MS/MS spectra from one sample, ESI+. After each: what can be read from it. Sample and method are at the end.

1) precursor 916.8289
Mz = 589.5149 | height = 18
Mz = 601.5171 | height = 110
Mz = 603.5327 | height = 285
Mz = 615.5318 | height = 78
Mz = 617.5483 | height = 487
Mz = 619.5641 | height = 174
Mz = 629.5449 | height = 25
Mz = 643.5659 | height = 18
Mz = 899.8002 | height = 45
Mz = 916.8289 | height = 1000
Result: [M+NH4]+ of TG 55:3, C58H106O6 (rule-based lipid annotation). Elutes at 644 s.
Assigned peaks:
- 916.8289 precursor
- 619.5641 C40H75O4+
- 617.5483 C40H73O4+
- 615.5318 C40H71O4+
- 603.5327 C39H71O4+
- 601.5171 C39H69O4+

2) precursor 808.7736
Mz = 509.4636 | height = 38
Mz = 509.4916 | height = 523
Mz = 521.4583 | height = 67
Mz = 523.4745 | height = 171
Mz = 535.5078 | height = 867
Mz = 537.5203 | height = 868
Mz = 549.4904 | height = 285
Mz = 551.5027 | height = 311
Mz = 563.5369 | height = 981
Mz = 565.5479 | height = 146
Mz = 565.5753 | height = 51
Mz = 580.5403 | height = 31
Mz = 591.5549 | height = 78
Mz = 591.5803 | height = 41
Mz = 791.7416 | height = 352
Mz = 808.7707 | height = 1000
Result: Ion C51H102NO5+, likely [M+NH4]+ of C51H98O5; structure open. Likely class: Glycerolipids. Elutes at 643 s.
Assigned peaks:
- 808.7707 precursor
- 563.5369 C37H71O3+
- 551.5027 C35H67O4+
- 535.5078 C35H67O3+
- 523.4745 C33H63O4+
- 509.4916 C33H65O3+

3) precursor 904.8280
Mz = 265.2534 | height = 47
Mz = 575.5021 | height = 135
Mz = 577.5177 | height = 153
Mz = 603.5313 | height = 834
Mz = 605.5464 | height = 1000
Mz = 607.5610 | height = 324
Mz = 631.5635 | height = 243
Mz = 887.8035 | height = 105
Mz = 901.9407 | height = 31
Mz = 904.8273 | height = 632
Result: Lipid: TG 54:2 (C57H106O6, [M+NH4]+). Elutes at 649 s.
Assigned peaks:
- 904.8273 precursor
- 887.8035 C57H107O6+ loss of NH3
- 631.5635 C41H75O4+
- 577.5177 C37H69O4+
- 575.5021 C37H67O4+
- 265.2534 C18H33O+

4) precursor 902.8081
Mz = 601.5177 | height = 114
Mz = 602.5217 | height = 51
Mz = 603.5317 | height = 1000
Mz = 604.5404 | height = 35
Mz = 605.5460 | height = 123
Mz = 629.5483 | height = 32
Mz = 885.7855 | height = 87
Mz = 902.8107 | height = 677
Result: Level 3: TG 54:3 | C57H104O6 | [M+NH4]+. Elutes at 628 s.
Assigned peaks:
- 902.8107 precursor
- 603.5317 C39H71O4+
- 601.5177 C39H69O4+

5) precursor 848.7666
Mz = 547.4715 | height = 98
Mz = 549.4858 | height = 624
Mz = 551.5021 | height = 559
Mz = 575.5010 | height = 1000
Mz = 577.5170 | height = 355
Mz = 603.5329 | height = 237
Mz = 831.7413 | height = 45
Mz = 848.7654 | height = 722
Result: Level 3: TG 50:2 | C53H98O6 | [M+NH4]+. Elutes at 621 s.
Assigned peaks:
- 848.7654 precursor
- 831.7413 C53H99O6+ loss of NH3
- 603.5329 C39H71O4+
- 577.5170 C37H69O4+
- 575.5010 C37H67O4+
- 551.5021 C35H67O4+
- 549.4858 C35H65O4+
- 547.4715 C35H63O4+

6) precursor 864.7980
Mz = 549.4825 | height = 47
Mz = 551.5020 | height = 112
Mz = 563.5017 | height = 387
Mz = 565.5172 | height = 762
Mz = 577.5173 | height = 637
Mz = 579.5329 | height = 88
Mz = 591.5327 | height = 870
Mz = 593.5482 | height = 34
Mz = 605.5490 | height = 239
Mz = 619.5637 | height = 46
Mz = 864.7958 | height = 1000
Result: Lipid: TG 51:1 (C54H102O6, [M+NH4]+). Elutes at 641 s.
Assigned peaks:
- 864.7958 precursor
- 619.5637 C40H75O4+
- 605.5490 C39H73O4+
- 591.5327 C38H71O4+
- 579.5329 C37H71O4+
- 577.5173 C37H69O4+
- 565.5172 C36H69O4+
- 563.5017 C36H67O4+
- 551.5020 C35H67O4+

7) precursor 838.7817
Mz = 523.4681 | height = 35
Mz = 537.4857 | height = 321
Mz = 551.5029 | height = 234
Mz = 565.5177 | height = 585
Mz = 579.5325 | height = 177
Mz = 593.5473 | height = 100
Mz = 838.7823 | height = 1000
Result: triacylglycerol; TG 49:0; C52H100O6; [M+NH4]+. Elutes at 638 s.
Assigned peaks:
- 838.7823 precursor
- 593.5473 C38H73O4+
- 579.5325 C37H71O4+
- 565.5177 C36H69O4+
- 551.5029 C35H67O4+
- 537.4857 C34H65O4+

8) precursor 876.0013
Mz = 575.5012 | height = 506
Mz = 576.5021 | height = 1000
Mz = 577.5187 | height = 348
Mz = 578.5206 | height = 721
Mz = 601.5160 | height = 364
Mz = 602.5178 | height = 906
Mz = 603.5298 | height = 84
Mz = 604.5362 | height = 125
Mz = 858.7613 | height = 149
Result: No confident match or formula. Elutes at 645 s.

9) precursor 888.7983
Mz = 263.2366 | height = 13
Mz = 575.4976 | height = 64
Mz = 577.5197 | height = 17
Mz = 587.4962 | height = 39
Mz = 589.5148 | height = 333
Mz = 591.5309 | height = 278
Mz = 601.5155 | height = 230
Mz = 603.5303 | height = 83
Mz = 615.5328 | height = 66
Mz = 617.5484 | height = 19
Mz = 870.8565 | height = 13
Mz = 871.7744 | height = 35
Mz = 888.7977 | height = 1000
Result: [M+NH4]+ of TG 53:3, C56H102O6 (rule-based lipid annotation). Elutes at 631 s.
Assigned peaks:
- 888.7977 precursor
- 871.7744 C56H103O6+ loss of NH3
- 617.5484 C40H73O4+
- 615.5328 C40H71O4+
- 577.5197 C37H69O4+

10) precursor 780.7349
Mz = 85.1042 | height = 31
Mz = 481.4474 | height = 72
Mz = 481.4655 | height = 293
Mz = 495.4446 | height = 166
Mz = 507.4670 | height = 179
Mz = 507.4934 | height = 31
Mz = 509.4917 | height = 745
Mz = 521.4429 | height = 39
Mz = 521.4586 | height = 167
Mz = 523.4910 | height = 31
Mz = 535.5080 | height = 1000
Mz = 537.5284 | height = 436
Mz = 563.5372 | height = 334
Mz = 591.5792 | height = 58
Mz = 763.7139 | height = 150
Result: Ion C49H98NO5+, likely [M+NH4]+ of C49H94O5; structure open. Likely class: Glycerolipids. Elutes at 628 s.
Assigned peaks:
- 763.7139 C49H95O5+ loss of NH3
- 563.5372 C37H71O3+
- 535.5080 C35H67O3+
- 509.4917 C33H65O3+

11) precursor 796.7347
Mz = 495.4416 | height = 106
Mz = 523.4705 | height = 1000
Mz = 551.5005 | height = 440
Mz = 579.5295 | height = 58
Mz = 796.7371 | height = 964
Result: Level 3: TG 46:0 | C49H94O6 | [M+NH4]+. Elutes at 618 s.
Assigned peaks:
- 796.7371 precursor
- 551.5005 C35H67O4+
- 523.4705 C33H63O4+
- 495.4416 C31H59O4+

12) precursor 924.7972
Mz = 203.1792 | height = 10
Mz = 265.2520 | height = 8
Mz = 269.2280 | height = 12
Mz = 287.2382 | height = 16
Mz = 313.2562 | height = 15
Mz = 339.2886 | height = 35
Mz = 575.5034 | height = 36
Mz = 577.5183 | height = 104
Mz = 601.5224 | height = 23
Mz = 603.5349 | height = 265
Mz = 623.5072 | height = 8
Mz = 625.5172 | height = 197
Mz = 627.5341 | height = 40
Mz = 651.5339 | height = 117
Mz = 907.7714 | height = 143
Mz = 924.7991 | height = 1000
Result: triacylglycerol; TG 56:6; C59H102O6; [M+NH4]+. Elutes at 619 s.
Assigned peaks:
- 924.7991 precursor
- 907.7714 C59H103O6+ loss of NH3
- 651.5339 C43H71O4+
- 627.5341 C41H71O4+
- 625.5172 C41H69O4+
- 603.5349 C39H71O4+
- 601.5224 C39H69O4+
- 577.5183 C37H69O4+
- 575.5034 C37H67O4+
- 339.2886 C21H39O3+
- 287.2382 C20H31O+
- 269.2280 C20H29+

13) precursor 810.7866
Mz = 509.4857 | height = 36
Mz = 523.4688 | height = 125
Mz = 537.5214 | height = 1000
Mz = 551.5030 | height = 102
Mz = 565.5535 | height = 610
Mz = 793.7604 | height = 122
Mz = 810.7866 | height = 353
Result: Ion formula probably C51H104NO5+. Elutes at 654 s.
Assigned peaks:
- 810.7866 precursor
- 793.7604 C51H101O5+ loss of NH3
- 565.5535 C37H73O3+
- 537.5214 C35H69O3+

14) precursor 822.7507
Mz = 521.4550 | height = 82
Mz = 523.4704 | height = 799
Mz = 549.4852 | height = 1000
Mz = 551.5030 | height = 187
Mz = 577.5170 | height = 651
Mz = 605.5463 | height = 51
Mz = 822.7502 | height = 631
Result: triacylglycerol; TG 48:1; C51H96O6; [M+NH4]+. Only the total of carbons and double bonds is known. Elutes at 618 s.
Assigned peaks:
- 822.7502 precursor
- 577.5170 C37H69O4+
- 551.5030 C35H67O4+
- 549.4852 C35H65O4+
- 523.4704 C33H63O4+
- 521.4550 C33H61O4+

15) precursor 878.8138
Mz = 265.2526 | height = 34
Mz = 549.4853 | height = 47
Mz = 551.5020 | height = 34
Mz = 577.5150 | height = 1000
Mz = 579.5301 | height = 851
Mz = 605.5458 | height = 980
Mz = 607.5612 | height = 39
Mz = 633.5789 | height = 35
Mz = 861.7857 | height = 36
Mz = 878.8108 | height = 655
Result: Lipid: TG 52:1 (C55H104O6, [M+NH4]+). Elutes at 646 s.
Assigned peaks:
- 878.8108 precursor
- 549.4853 C35H65O4+

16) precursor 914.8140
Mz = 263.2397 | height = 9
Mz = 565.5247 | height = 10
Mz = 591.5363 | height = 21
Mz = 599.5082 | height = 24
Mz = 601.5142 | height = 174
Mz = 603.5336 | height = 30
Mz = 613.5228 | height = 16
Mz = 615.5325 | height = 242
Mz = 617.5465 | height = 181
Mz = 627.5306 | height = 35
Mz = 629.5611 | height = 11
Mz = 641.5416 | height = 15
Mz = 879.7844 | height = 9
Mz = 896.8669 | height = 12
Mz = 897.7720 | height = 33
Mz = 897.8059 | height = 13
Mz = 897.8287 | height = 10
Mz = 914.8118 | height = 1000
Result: Lipid: TG 55:4 (C58H104O6, [M+NH4]+). Only the total of carbons and double bonds is known. Elutes at 631 s.
Assigned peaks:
- 914.8118 precursor
- 615.5325 C40H71O4+
- 613.5228 C40H69O4+
- 603.5336 C39H71O4+
- 591.5363 C38H71O4+

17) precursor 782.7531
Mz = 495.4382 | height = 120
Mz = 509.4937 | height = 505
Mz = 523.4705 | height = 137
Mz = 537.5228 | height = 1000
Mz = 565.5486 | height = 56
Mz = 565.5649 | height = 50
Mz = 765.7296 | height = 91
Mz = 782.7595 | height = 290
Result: Ion C49H100NO5+, likely [M+NH4]+ of C49H96O5; structure open. Likely class: Glycerolipids. Elutes at 641 s.
Assigned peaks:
- 782.7595 precursor
- 765.7296 C49H97O5+ loss of NH3
- 537.5228 C35H69O3+
- 509.4937 C33H65O3+

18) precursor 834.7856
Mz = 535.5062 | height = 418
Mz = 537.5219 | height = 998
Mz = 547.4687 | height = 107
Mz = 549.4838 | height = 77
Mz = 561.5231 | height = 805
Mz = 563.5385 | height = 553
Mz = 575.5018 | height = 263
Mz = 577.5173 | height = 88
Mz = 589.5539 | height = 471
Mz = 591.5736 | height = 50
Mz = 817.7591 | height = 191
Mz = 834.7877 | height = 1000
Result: Ion C53H104NO5+, likely [M+NH4]+ of C53H100O5; structure open. Likely class: Glycerolipids. Elutes at 643 s.
Assigned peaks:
- 834.7877 precursor
- 591.5736 C39H75O3+
- 589.5539 C39H73O3+
- 577.5173 C37H69O4+
- 563.5385 C37H71O3+
- 561.5231 C37H69O3+
- 537.5219 C35H69O3+
- 535.5062 C35H67O3+

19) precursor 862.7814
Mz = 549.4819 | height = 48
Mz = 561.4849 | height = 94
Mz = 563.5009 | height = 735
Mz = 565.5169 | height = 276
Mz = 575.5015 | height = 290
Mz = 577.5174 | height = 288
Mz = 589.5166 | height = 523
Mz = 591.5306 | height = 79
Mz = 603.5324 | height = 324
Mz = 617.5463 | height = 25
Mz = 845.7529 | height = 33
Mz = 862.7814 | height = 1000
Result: triacylglycerol; TG 51:2; C54H100O6; [M+NH4]+. Elutes at 628 s.
Assigned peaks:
- 862.7814 precursor
- 603.5324 C39H71O4+
- 589.5166 C38H69O4+
- 577.5174 C37H69O4+
- 575.5015 C37H67O4+
- 565.5169 C36H69O4+
- 563.5009 C36H67O4+
- 561.4849 C36H65O4+

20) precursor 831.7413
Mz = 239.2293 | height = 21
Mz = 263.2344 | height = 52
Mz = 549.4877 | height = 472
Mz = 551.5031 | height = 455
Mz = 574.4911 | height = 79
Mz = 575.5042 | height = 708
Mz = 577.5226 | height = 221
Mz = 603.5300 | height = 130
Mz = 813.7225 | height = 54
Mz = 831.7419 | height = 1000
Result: Ion C53H99O6+, likely [M+H]+ of C53H98O6; structure open. Likely class: Glycerolipids. Elutes at 620 s.
Assigned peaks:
- 831.7419 precursor
- 577.5226 C37H69O4+
- 575.5042 C37H67O4+
- 551.5031 C35H67O4+
- 549.4877 C35H65O4+

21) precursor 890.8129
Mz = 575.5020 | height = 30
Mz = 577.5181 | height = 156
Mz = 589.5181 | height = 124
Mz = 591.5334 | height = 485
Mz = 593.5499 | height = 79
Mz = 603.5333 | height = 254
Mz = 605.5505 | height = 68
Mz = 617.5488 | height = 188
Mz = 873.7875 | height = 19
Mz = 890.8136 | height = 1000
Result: Level 3: TG 53:2 | C56H104O6 | [M+NH4]+. Only the total of carbons and double bonds is known. Elutes at 644 s.
Assigned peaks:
- 890.8136 precursor
- 617.5488 C40H73O4+
- 605.5505 C39H73O4+
- 603.5333 C39H71O4+
- 593.5499 C38H73O4+
- 591.5334 C38H71O4+
- 589.5181 C38H69O4+
- 577.5181 C37H69O4+
- 575.5020 C37H67O4+

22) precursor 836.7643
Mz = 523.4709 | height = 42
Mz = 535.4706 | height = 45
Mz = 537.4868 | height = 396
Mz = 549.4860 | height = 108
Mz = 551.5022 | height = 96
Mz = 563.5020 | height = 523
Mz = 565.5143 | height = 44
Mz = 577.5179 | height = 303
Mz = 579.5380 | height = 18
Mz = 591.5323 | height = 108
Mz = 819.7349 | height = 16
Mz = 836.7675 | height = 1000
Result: [M+NH4]+ of TG 49:1, C52H98O6 (rule-based lipid annotation). Elutes at 628 s.
Assigned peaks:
- 836.7675 precursor
- 591.5323 C38H71O4+
- 577.5179 C37H69O4+
- 563.5020 C36H67O4+
- 551.5022 C35H67O4+
- 549.4860 C35H65O4+
- 537.4868 C34H65O4+
- 535.4706 C34H63O4+
- 523.4709 C33H63O4+

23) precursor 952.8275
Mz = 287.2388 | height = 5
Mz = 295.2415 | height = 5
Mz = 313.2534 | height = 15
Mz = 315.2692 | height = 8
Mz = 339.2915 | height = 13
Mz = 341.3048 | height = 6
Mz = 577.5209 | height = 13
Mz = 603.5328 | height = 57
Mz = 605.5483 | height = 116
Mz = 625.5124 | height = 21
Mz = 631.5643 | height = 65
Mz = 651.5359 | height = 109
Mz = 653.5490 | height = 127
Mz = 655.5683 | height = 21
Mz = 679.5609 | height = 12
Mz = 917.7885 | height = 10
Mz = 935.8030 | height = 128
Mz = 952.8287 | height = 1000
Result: triacylglycerol; TG 58:6; C61H106O6; [M+NH4]+. Sum composition; the individual chains are not resolved. Elutes at 635 s.
Assigned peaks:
- 952.8287 precursor
- 935.8030 C61H107O6+ loss of NH3
- 655.5683 C43H75O4+
- 653.5490 C43H73O4+
- 651.5359 C43H71O4+
- 631.5643 C41H75O4+
- 605.5483 C39H73O4+
- 603.5328 C39H71O4+
- 577.5209 C37H69O4+
- 341.3048 C21H41O3+
- 315.2692 C22H35O+
- 313.2534 C22H33O+
- 295.2415 C22H31+
- 287.2388 C20H31O+

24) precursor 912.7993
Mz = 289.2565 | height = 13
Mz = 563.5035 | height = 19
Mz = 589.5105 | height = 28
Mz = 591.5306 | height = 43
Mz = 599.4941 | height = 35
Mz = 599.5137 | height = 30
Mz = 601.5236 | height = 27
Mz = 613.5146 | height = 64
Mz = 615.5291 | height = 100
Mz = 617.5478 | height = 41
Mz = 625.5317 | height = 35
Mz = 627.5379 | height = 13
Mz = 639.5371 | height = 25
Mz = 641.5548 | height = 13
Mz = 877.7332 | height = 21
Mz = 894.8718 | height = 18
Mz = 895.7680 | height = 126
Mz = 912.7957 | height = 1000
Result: The ion is best explained as C58H106NO6+. Elutes at 621 s.
Assigned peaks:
- 912.7957 precursor
- 639.5371 C42H71O4+
- 627.5379 C41H71O4+
- 617.5478 C40H73O4+
- 599.4941 C38H65NO4+•
- 563.5035 C36H67O4+

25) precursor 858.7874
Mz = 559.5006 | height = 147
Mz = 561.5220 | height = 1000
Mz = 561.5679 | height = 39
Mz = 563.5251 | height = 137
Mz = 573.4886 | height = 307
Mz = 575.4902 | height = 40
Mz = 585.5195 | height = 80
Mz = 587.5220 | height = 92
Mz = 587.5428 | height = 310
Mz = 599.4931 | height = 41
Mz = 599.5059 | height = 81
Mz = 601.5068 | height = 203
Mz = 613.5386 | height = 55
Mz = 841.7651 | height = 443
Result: The ion is C55H104NO5+. Elutes at 630 s.
Assigned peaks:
- 841.7651 C55H101O5+ loss of NH3
- 601.5068 C38H67NO4+•
- 587.5428 C39H71O3+
- 573.4886 C37H65O4+
- 561.5220 C37H69O3+

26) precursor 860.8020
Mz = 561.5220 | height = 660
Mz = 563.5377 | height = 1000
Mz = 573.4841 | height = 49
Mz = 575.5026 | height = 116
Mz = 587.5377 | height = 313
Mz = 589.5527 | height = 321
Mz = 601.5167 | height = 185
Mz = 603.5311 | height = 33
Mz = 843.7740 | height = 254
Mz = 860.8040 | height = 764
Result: [M+NH4]+ of C55H102O5. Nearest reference: TG O-52:3; the fit is partial. Sum composition; the individual chains are not resolved. Belongs to ether triacylglycerol. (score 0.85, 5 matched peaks). Elutes at 643 s.
Assigned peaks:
- 860.8040 precursor
- 587.5377 C39H71O3+
- 575.5026 C37H67O4+
- 563.5377 C37H71O3+
- 561.5220 C37H69O3+

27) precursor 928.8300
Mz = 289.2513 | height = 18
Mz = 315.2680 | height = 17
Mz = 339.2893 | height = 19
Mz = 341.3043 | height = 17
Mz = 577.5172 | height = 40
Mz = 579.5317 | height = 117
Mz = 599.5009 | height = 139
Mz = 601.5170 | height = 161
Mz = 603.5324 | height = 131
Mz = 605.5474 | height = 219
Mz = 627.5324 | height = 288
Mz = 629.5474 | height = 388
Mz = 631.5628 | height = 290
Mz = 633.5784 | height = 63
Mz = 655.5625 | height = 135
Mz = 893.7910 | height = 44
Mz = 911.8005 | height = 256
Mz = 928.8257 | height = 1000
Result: [M+NH4]+ of TG 56:4, C59H106O6 (rule-based lipid annotation). Elutes at 641 s.
Assigned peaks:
- 928.8257 precursor
- 893.7910 C59H105O5+ loss of H2O + NH3
- 633.5784 C41H77O4+
- 631.5628 C41H75O4+
- 629.5474 C41H73O4+
- 627.5324 C41H71O4+
- 605.5474 C39H73O4+
- 603.5324 C39H71O4+
- 601.5170 C39H69O4+
- 599.5009 C39H67O4+
- 579.5317 C37H71O4+
- 577.5172 C37H69O4+
- 341.3043 C21H41O3+
- 339.2893 C21H39O3+
- 315.2680 C22H35O+
- 289.2513 C20H33O+

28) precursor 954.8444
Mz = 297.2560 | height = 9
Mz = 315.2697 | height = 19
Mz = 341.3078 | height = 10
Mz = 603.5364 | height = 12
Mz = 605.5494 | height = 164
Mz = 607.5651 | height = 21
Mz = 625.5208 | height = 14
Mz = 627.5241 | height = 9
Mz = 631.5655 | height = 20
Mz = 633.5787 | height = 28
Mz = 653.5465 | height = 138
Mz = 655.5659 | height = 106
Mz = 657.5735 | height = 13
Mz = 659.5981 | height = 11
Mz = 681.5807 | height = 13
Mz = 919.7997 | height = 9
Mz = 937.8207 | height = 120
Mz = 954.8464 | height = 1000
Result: [M+NH4]+ of TG 58:5, C61H108O6 (rule-based lipid annotation). Elutes at 644 s.
Assigned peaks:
- 954.8464 precursor
- 937.8207 C61H109O6+ loss of NH3
- 681.5807 C45H77O4+
- 659.5981 C43H79O4+
- 655.5659 C43H75O4+
- 633.5787 C41H77O4+
- 631.5655 C41H75O4+
- 625.5208 C41H69O4+
- 607.5651 C39H75O4+
- 605.5494 C39H73O4+
- 603.5364 C39H71O4+
- 315.2697 C22H35O+

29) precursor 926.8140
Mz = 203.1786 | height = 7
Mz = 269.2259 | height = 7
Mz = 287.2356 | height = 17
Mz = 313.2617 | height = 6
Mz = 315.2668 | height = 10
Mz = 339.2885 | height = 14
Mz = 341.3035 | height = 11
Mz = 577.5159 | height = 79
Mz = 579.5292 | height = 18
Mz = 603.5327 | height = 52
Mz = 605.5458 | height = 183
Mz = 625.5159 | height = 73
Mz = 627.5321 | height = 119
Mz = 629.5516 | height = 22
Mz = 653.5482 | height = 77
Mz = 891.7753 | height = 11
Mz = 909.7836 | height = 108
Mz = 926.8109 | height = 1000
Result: Formula only (level 4): ion C59H108NO6+; adduct uncertain. Elutes at 631 s.
Assigned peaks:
- 926.8109 precursor
- 653.5482 C43H73O4+
- 629.5516 C41H73O4+
- 627.5321 C41H71O4+
- 625.5159 C41H69O4+
- 603.5327 C39H71O4+
- 341.3035 C21H41O3+
- 339.2885 C21H39O3+
- 315.2668 C22H35O+
- 287.2356 C20H31O+
- 269.2259 C20H29+

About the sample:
Organism: Homo sapiens
Sample metadata: treatment: one hour after acute exercise; method: QTOF positive mode; material: subcutaneous adipose tissue
Dataset: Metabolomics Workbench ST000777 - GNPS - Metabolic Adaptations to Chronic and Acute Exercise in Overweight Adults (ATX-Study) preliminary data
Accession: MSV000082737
